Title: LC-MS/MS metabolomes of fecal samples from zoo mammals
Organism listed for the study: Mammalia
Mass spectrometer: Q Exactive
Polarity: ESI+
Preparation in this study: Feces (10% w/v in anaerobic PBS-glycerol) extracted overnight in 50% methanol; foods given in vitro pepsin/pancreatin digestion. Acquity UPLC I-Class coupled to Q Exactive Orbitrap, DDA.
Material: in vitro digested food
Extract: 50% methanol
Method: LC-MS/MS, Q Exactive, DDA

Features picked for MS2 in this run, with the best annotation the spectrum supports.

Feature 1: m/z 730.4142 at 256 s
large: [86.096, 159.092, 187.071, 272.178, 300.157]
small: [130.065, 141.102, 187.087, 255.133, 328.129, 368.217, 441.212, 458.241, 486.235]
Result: Ion C36H56N7O9+, likely [M+H]+ of C36H55N7O9; structure open.
Annotated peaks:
- 486.235 C24H32N5O6+
- 368.217 C18H30N3O5+
- 328.129 C17H18N3O4+
- 300.157 C14H18N7O+
- 272.178 C18H24O2+•
- 187.087 C11H11N2O+
- 187.071 C7H11N2O4+
- 159.092 C10H11N2+
- 141.102 C7H13N2O+
- 130.065 C9H8N+
- 86.096 C5H12N+

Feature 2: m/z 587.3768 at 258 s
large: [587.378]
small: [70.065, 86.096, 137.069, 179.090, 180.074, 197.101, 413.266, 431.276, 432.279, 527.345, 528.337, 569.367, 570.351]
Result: Ion C30H52N4NaO6+, likely [M+Na]+ of C30H52N4O6; structure open.
Annotated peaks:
- 587.378 C30H52N4NaO6+ precursor
- 570.351 C30H49N3NaO6+
- 569.367 C30H50N4NaO5+
- 527.345 C29H48N2NaO5+
- 431.276 C24H40NaO5+
- 413.266 C24H38NaO4+
- 197.101 C6H14N4NaO2+
- 179.090 C6H12N4NaO+
- 137.069 C5H10N2NaO+
- 86.096 C5H12N+

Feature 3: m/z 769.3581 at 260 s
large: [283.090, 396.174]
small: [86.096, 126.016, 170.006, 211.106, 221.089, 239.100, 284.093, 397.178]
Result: Unassigned.

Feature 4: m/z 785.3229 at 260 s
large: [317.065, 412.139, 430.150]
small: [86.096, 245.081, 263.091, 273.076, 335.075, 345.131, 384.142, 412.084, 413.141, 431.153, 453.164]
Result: No annotation.

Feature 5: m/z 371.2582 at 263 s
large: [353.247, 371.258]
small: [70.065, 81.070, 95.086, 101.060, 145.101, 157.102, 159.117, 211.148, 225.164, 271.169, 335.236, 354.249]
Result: Formula only (level 4): ion C24H35O3+; adduct uncertain.
Annotated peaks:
- 371.258 C24H35O3+ precursor
- 353.247 C24H33O2+
- 335.236 C24H31O+
- 271.169 C18H23O2+
- 225.164 C17H21+
- 211.148 C16H19+
- 159.117 C12H15+
- 157.102 C12H13+
- 145.101 C11H13+
- 101.060 C5H9O2+
- 95.086 C7H11+
- 81.070 C6H9+

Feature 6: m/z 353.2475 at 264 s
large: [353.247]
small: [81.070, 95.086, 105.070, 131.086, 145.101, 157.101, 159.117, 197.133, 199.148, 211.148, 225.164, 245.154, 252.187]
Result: The ion is C24H33O2+.
Annotated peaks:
- 353.247 C24H33O2+ precursor
- 252.187 C19H24+•
- 245.154 C16H21O2+
- 225.164 C17H21+
- 211.148 C16H19+
- 199.148 C15H19+
- 197.133 C15H17+
- 159.117 C12H15+
- 157.101 C12H13+
- 145.101 C11H13+
- 131.086 C10H11+
- 105.070 C8H9+
- 95.086 C7H11+
- 81.070 C6H9+

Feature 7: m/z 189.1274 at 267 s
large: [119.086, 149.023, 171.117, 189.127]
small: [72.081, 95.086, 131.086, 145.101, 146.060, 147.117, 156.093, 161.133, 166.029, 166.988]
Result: The ion is C13H17O+.
Annotated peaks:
- 189.127 C13H17O+ precursor
- 171.117 C13H15+
- 161.133 C12H17+
- 156.093 C12H12+•
- 147.117 C11H15+
- 145.101 C11H13+
- 131.086 C10H11+
- 119.086 C9H11+
- 95.086 C7H11+

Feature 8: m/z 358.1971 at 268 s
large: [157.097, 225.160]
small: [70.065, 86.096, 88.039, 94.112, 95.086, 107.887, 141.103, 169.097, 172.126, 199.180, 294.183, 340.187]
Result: Ion C16H28N3O6+, likely [M+H]+ of C16H27N3O6; structure open.
Annotated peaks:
- 340.187 C16H26N3O5+
- 225.160 C12H21N2O2+
- 169.097 C8H13N2O2+
- 157.097 C7H13N2O2+
- 141.103 C7H13N2O+
- 86.096 C5H12N+
- 70.065 C4H8N+

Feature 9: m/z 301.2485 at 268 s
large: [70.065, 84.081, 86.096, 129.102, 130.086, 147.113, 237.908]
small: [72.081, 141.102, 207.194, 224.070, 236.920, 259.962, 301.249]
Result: Ion C16H33N2O3+, likely [M+H]+ of C16H32N2O3; structure open.
Chance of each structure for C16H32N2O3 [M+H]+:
- 13% C10:0 N-Acyl Lysine, CCCCCCCCCC(=O)NCCCCC(N)C(=O)O
- 10% Lys-C10:0, CCCCCCCCCC(=O)NC(CCCCN)C(=O)O
- 77% something else
Annotated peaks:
- 301.249 C16H33N2O3+ precursor
- 147.113 C6H15N2O2+
- 141.102 C7H13N2O+
- 130.086 C6H12NO2+
- 129.102 C6H13N2O+
- 86.096 C5H12N+
- 84.081 C5H10N+
- 72.081 C4H10N+
- 70.065 C4H8N+

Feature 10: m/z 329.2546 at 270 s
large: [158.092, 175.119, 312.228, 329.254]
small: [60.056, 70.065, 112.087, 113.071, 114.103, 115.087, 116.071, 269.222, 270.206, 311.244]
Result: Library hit: C10:0 N-Acyl Arginine; C16H32N4O3; [M+H]+; CCCCCCCCCC(=O)NC(CCCN=C(N)N)C(=O)O.
Annotated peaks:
- 329.254 C16H33N4O3+ precursor
- 312.228 C16H30N3O3+
- 311.244 C16H31N4O2+
- 270.206 C15H28NO3+ from *CCCC(NC(=O)CCCCCCCCC)C(=O)O
- 269.222 C15H29N2O2+
- 175.119 C6H15N4O2+ from *NC(CCCN=C(N)N)C(=O)O
- 158.092 C6H12N3O2+ from *C(CCCN=C(N)N)C(=O)O
- 116.071 C5H10NO2+
- 115.087 C5H11N2O+
- 114.103 C5H12N3+
- 113.071 C5H9N2O+
- 112.087 C5H10N3+
- 70.065 C4H8N+

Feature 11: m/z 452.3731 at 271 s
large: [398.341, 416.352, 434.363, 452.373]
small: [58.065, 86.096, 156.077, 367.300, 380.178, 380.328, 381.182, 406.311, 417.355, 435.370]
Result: The ion is C27H50NO4+.
Annotated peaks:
- 452.373 C27H50NO4+ precursor
- 434.363 C27H48NO3+
- 416.352 C27H46NO2+
- 398.341 C27H44NO+
- 367.300 C26H39O+
- 86.096 C5H12N+
- 58.065 C3H8N+

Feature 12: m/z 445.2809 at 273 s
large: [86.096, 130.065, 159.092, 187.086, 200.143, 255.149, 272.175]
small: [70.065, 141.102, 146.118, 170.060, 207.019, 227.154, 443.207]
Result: Ion C24H37N4O4+, likely [M+H]+ of C24H36N4O4; structure open.
Annotated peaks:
- 272.175 C16H22N3O+
- 255.149 C16H19N2O+
- 227.154 C15H19N2+
- 200.143 C14H18N+
- 187.086 C11H11N2O+
- 170.060 C11H8NO+
- 159.092 C10H11N2+
- 146.118 C7H16NO2+
- 141.102 C7H13N2O+
- 130.065 C9H8N+
- 86.096 C5H12N+
- 70.065 C4H8N+

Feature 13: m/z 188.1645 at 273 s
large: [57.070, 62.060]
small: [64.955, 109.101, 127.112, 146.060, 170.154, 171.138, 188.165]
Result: The ion is C10H22NO2+.
Annotated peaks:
- 188.165 C10H22NO2+ precursor
- 171.138 C10H19O2+
- 170.154 C10H20NO+
- 127.112 C8H15O+
- 109.101 C8H13+
- 62.060 C2H8NO+
- 57.070 C4H9+

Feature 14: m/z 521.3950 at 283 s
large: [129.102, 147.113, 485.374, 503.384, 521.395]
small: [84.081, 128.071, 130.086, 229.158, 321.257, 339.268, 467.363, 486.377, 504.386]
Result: Lys-DCA, C30H52N2O5, [M+H]+, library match (level 2). SMILES CC(CCC(=O)NC(CCCCN)C(=O)O)C1CCC2C3CCC4CC(O)CCC4(C)C3CC(O)C12C Ambiguous: Lys-CDCA (CC(CCC(=O)NC(CCCCN)C(=O)O)C1CCC2C3C(O)CC4CC(O)CCC4(C)C3CCC12C) fits too.
Annotated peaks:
- 521.395 C30H53N2O5+ precursor
- 503.384 C30H51N2O4+
- 485.374 C30H49N2O3+
- 467.363 C30H47N2O2+
- 229.158 C16H21O+
- 147.113 C6H15N2O2+
- 130.086 C6H12NO2+
- 129.102 C6H13N2O+
- 128.071 C6H10NO2+
- 84.081 C5H10N+

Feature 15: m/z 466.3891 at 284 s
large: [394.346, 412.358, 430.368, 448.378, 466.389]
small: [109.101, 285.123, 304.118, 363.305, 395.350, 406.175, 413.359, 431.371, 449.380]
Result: Ion C28H52NO4+, likely [M+H]+ of C28H51NO4; structure open. Likely class: Steroids and steroid derivatives.
Annotated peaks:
- 466.389 C28H52NO4+ precursor
- 448.378 C28H50NO3+
- 430.368 C28H48NO2+
- 412.358 C28H46NO+
- 394.346 C28H44N+
- 363.305 C27H39+
- 109.101 C8H13+

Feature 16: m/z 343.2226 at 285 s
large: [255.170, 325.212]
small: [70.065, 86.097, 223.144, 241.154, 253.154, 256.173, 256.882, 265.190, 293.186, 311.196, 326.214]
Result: Ion C17H31N2O5+, likely [M+H]+ of C17H30N2O5; structure open.
Chance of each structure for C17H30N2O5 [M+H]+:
- 21% CCCCC12CN3CC(C)(CN(C1)C3C(O)C(O)C(O)CO)C2=O
- 79% something else
Annotated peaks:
- 325.212 C17H29N2O4+
- 311.196 C16H27N2O4+
- 293.186 C16H25N2O3+
- 265.190 C15H25N2O2+
- 255.170 C13H23N2O3+
- 253.154 C13H21N2O3+
- 241.154 C12H21N2O3+

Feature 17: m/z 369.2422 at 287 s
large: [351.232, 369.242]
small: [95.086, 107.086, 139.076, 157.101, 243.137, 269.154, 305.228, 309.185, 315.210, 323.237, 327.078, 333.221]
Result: The ion is C24H33O3+.
Annotated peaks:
- 369.242 C24H33O3+ precursor
- 351.232 C24H31O2+
- 333.221 C24H29O+
- 323.237 C23H31O+
- 309.185 C21H25O2+
- 269.154 C18H21O2+
- 243.137 C16H19O2+
- 157.101 C12H13+
- 139.076 C8H11O2+
- 107.086 C8H11+
- 95.086 C7H11+

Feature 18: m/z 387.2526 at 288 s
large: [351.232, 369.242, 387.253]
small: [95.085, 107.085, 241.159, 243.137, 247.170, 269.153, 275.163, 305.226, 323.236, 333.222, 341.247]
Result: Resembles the [M+H-H2O]+ spectrum of 12-Ketolithocholic acid (CC(CCC(=O)O)C1CCC2C3CCC4CC(O)CCC4(C)C3CC(=O)C12C, m/z 373.2737); the precursor differs by +O -H2. Ion formula C24H35O4+. Most simply CH2 oxidized to a carbonyl, position undetermined. The formula is firmer than the structure.
Annotated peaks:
- 387.253 C24H35O4+ precursor
- 369.242 C24H33O3+
- 351.232 C24H31O2+
- 341.247 C23H33O2+
- 333.222 C24H29O+
- 269.153 C18H21O2+
- 247.170 C16H23O2+
- 243.137 C16H19O2+
- 241.159 C17H21O+
- 107.085 C8H11+
- 95.085 C7H11+

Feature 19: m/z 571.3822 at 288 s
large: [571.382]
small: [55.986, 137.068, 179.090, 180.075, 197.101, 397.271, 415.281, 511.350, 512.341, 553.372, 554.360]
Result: [M+Na]+ of C30H52N4O5: Arg-UDCA, CC(CCC(=O)NC(CCCNC(=N)N)C(=O)O)C1CCC2C3C(O)CC4CC(O)CCC4(C)C3CCC12C, or an isomer much like it.
Chance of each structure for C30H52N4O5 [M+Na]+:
- 17% Arg-DCA, CC(CCC(=O)NC(CCCNC(=N)N)C(=O)O)C1CCC2C3CCC4CC(O)CCC4(C)C3CC(O)C12C
- 5% Arg-UDCA, CC(CCC(=O)NC(CCCNC(=N)N)C(=O)O)C1CCC2C3C(O)CC4CC(O)CCC4(C)C3CCC12C
- 3% CC(CCC(=O)NC(CCCN=C(N)N)C(=O)O)C1CCC2C3C(O)CC4CCCCC4(C)C3CC(O)C12C (in silico)
- 75% something else
Annotated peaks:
- 571.382 C30H52N4NaO5+ precursor
- 553.372 C30H50N4NaO4+
- 511.350 C29H48N2NaO4+
- 397.271 C24H38NaO3+
- 197.101 C6H14N4NaO2+
- 179.090 C6H12N4NaO+
- 137.068 C5H10N2NaO+

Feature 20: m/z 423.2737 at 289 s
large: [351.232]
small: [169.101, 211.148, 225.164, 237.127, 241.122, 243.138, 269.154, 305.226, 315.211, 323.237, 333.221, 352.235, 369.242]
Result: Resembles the [M+H]+ spectrum of 3alpha,6beta,7beta,12alpha-Tetrahydroxy-5beta-cholan-24-oic Acid (CC(CCC(=O)O)C1CCC2C3C(O)C(O)C4CC(O)CCC4(C)C3CC(O)C12C, m/z 425.2898); the precursor differs by -H2. That gives C24H38O6 ([M+H]+). Probably two fewer hydrogens (one more ring or double bond); the site is not known. The link is tentative.
Annotated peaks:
- 369.242 C24H33O3+
- 351.232 C24H31O2+
- 333.221 C24H29O+
- 323.237 C23H31O+
- 305.226 C23H29+
- 225.164 C17H21+
- 211.148 C16H19+
- 169.101 C13H13+

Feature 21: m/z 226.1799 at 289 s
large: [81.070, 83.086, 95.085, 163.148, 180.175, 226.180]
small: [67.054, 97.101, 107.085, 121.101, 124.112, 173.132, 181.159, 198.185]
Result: The ion is C13H24NO2+.
Chance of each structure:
- 9% 13-amino-13-oxotridecanoic acid, NC(=O)CCCCCCCCCCCC(=O)O as [M+H-H2O]+ (in silico)
- 3% azacyclotetradecane-2,14-dione, O=C1CCCCCCCCCCCC(=O)N1 as [M+H]+
- 3% 12-(methylamino)-12-oxododecanoic acid, CNC(=O)CCCCCCCCCCC(=O)O as [M+H-H2O]+
- 85% something else
Annotated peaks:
- 226.180 C13H24NO2+ precursor
- 198.185 C12H24NO+
- 181.159 C12H21O+
- 180.175 C12H22N+
- 173.132 C13H17+
- 163.148 C12H19+
- 124.112 C8H14N+
- 121.101 C9H13+
- 107.085 C8H11+
- 97.101 C7H13+
- 95.085 C7H11+
- 83.086 C6H11+
- 81.070 C6H9+
- 67.054 C5H7+

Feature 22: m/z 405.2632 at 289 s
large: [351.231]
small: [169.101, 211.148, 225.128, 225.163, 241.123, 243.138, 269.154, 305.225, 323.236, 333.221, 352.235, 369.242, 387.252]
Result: Ion C24H37O5+, likely [M+H]+ of C24H36O5; structure open. Likely class: Steroids and steroid derivatives.
Chance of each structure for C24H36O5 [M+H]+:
- 8% 7beta-hydroxy-3,12-dioxo-5beta-cholan-24-oate, CC(CCC(=O)O)C1CCC2C3C(O)CC4CC(=O)CCC4(C)C3CC(=O)C12C
- 8% CC(CCC(=O)O)C1CC(=O)C2=C3CCC4CC(O)CCC4(C)C3CC(O)C21C
- 84% something else
Annotated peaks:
- 387.252 C24H35O4+
- 369.242 C24H33O3+
- 351.231 C24H31O2+
- 333.221 C24H29O+
- 323.236 C23H31O+
- 305.225 C23H29+
- 243.138 C16H19O2+
- 225.163 C17H21+
- 211.148 C16H19+
- 169.101 C13H13+

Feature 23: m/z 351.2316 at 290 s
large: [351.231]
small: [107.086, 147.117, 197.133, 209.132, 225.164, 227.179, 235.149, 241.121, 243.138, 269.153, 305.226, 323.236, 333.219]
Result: The ion is C24H31O2+.
Annotated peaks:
- 351.231 C24H31O2+ precursor
- 323.236 C23H31O+
- 305.226 C23H29+
- 269.153 C18H21O2+
- 243.138 C16H19O2+
- 241.121 C16H17O2+
- 235.149 C18H19+
- 227.179 C17H23+
- 225.164 C17H21+
- 209.132 C16H17+
- 197.133 C15H17+
- 147.117 C11H15+
- 107.086 C8H11+

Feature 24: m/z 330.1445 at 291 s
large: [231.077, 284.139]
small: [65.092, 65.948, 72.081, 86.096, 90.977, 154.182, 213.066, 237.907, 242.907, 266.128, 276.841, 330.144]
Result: Ion C17H20N3O4+, likely [M+H]+ of C17H19N3O4; structure open.
Chance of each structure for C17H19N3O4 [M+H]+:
- 17% Cc1cc(=O)c(C(=O)NC(C(=O)O)C(C)C)nn1-c1ccccc1 (in silico)
- 83% something else
Annotated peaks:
- 330.144 C17H20N3O4+ precursor
- 284.139 C16H18N3O2+
- 231.077 C12H11N2O3+
- 213.066 C12H9N2O2+
- 86.096 C5H12N+
- 72.081 C4H10N+

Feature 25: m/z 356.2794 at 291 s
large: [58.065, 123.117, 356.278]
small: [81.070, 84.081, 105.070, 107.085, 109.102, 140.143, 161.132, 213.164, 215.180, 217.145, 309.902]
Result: Ion C20H38NO4+, likely [M+H]+ of C20H37NO4; structure open. Likely class: Fatty Acyls.
Chance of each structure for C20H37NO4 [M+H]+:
- 11% COC(=O)CCCCCCCCC(=O)OC1CC(C)(C)NC(C)(C)C1 (in silico)
- 3% CCC(C)(CC(C)(C)C(=O)OC)C(=O)OC1CC(C)(C)NC(C)(C)C1
- 86% something else
Annotated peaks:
- 356.278 C20H38NO4+ precursor
- 140.143 C9H18N+
- 123.117 C9H15+
- 81.070 C6H9+
- 58.065 C3H8N+

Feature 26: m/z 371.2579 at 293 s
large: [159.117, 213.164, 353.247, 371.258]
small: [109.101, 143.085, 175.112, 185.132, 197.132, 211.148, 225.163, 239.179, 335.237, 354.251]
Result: The ion is C24H35O3+. Likely class: Steroids and steroid derivatives.
Annotated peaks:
- 371.258 C24H35O3+ precursor
- 353.247 C24H33O2+
- 335.237 C24H31O+
- 239.179 C18H23+
- 225.163 C17H21+
- 213.164 C16H21+
- 211.148 C16H19+
- 197.132 C15H17+
- 185.132 C14H17+
- 175.112 C12H15O+
- 159.117 C12H15+
- 143.085 C11H11+
- 109.101 C8H13+

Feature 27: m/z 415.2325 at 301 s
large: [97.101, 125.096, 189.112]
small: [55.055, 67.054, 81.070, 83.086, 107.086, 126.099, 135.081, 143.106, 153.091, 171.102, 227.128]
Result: The ion is C21H35O8+.
Annotated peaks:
- 227.128 C12H19O4+
- 189.112 C9H17O4+
- 153.091 C9H13O2+
- 135.081 C9H11O+
- 125.096 C8H13O+
- 107.086 C8H11+
- 97.101 C7H13+
- 83.086 C6H11+
- 55.055 C4H7+

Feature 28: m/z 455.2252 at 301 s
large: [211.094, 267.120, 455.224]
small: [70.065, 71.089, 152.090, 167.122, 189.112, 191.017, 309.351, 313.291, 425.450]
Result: Unassigned.

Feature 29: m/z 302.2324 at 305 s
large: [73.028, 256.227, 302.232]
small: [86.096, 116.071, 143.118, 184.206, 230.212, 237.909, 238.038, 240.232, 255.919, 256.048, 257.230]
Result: Best ion formula, uncertain: C16H32NO4+.
Annotated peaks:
- 302.232 C16H32NO4+ precursor
- 256.227 C15H30NO2+
- 240.232 C15H30NO+
- 230.212 C13H28NO2+
- 184.206 C12H26N+
- 116.071 C5H10NO2+
- 86.096 C5H12N+
- 73.028 C3H5O2+

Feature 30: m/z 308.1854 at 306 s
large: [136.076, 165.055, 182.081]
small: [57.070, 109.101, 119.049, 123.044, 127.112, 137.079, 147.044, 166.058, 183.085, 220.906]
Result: [M+H]+ of Tyr-C8:0 (C17H25NO4); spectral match. CCCCCCCC(=O)NC(Cc1ccc(O)cc1)C(=O)O.
Annotated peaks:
- 182.081 C9H12NO3+ from *NC(Cc1ccc(O)cc1)C(=O)O
- 165.055 C9H9O3+ from *C(Cc1ccc(O)cc1)C(=O)O
- 147.044 C9H7O2+
- 136.076 C8H10NO+ tyrosine immonium
- 127.112 C8H15O+ from *C(=O)CCCCCCC
- 123.044 C7H7O2+
- 119.049 C8H7O+
- 109.101 C8H13+
- 57.070 C4H9+ from *CCCC

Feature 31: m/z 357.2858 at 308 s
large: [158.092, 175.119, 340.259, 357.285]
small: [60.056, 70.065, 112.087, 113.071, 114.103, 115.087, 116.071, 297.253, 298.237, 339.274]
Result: [M+H]+, C18H36N4O3, CCCCCCCCCCCC(=O)NC(CCCNC(=N)N)C(=O)O, Arg-C12:0 [level 2] Branching and double-bond position are not determined by this spectrum.
Annotated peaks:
- 357.285 C18H37N4O3+ precursor
- 340.259 C18H34N3O3+
- 298.237 C17H32NO3+
- 297.253 C17H33N2O2+
- 175.119 C6H15N4O2+
- 158.092 C6H12N3O2+
- 116.071 C5H10NO2+
- 115.087 C5H11N2O+
- 114.103 C5H12N3+
- 113.071 C5H9N2O+
- 112.087 C5H10N3+
- 70.065 C4H8N+

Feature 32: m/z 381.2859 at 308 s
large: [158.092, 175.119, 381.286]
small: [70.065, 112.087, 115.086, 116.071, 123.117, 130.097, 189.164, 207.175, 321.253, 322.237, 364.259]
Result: Ion C20H37N4O3+, likely [M+H]+ of C20H36N4O3; structure open. Likely class: Carboxylic acids and derivatives.
Annotated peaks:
- 381.286 C20H37N4O3+ precursor
- 364.259 C20H34N3O3+
- 322.237 C19H32NO3+
- 321.253 C19H33N2O2+
- 207.175 C14H23O+
- 189.164 C14H21+
- 175.119 C6H15N4O2+
- 158.092 C6H12N3O2+
- 130.097 C5H12N3O+
- 123.117 C9H15+
- 116.071 C5H10NO2+
- 115.086 C5H11N2O+
- 112.087 C5H10N3+
- 70.065 C4H8N+

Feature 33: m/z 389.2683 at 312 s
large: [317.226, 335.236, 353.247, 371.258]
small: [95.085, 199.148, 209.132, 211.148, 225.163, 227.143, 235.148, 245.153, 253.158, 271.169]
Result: The ion is C24H37O4+.
Annotated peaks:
- 371.258 C24H35O3+
- 353.247 C24H33O2+
- 335.236 C24H31O+
- 317.226 C24H29+
- 271.169 C18H23O2+
- 245.153 C16H21O2+
- 227.143 C16H19O+
- 225.163 C17H21+
- 211.148 C16H19+
- 209.132 C16H17+
- 199.148 C15H19+
- 95.085 C7H11+
